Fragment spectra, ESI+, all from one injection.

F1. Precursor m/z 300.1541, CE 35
strong (>30%): 203.1017 [C8H15N2O4+] 89.0592 [C4H9O2+] 70.0647 [C4H8N+] 86.0596 [C4H8NO+] 300.1547 [C13H22N3O5+ (precursor)] 133.0851 [C6H13O3+]
medium (5-30%): 164.1973 291.7195
Ion C13H22N3O5+, likely [M+H]+ of C13H21N3O5; structure open. Confidence 0.99. Observed at 472 s.

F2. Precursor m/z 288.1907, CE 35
strong (>30%): 72.0804 [C4H10N+]
medium (5-30%): 86.0960 [C5H12N+] 189.1225 [C8H17N2O3+] 210.1978 72.0095 264.9854 77.0647
The ion is C13H26N3O4+. Confidence 0.98. Observed at 473 s.

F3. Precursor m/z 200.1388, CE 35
strong (>30%): 129.1016 [C6H13N2O+] 72.0804 [C4H10N+] 57.0695 [C4H9+]
medium (5-30%): 71.0852 [C5H11+] 166.1078 58.9294 83.9295 82.0745
The ion is C9H18N3O2+. Class: Carboxylic acids and derivatives. Confidence 0.98. Observed at 475 s.

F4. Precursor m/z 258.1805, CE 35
strong (>30%): 145.0965 [C6H13N2O2+] 86.0596 [C4H8NO+]
medium (5-30%): 86.0961 [C5H12N+] 94.0204
Ion C12H24N3O3+, likely [M+H]+ of C12H23N3O3; structure open. Class: Carboxylic acids and derivatives. Confidence 0.99. Observed at 475 s.

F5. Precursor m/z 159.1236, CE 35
strong (>30%): 100.0751 [C5H10NO+]
medium (5-30%): 57.0695 [C4H9+] 159.1233 [C6H15N4O+ (precursor)] 60.0553 99.0911 [C5H11N2+]
weak (<5%): 142.0968 [C6H12N3O+] 56.0491 58.0649 55.0539
Ion C6H15N4O+, likely [M+H]+ of C6H14N4O; structure open. Confidence 0.99. Observed at 476 s.

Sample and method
Sample origin: Homo sapiens
Instrument: Obitrap ID-X Tribrid
Study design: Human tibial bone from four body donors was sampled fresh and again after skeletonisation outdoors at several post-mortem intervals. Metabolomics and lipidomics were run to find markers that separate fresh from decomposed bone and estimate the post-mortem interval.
Sample metadata: clinical group: deceased body donor; decomposition stage: Skeletonised; time: 790 days post-mortem; method: HILIC, positive ESI, metabolomics; material: tibial bone
Dataset: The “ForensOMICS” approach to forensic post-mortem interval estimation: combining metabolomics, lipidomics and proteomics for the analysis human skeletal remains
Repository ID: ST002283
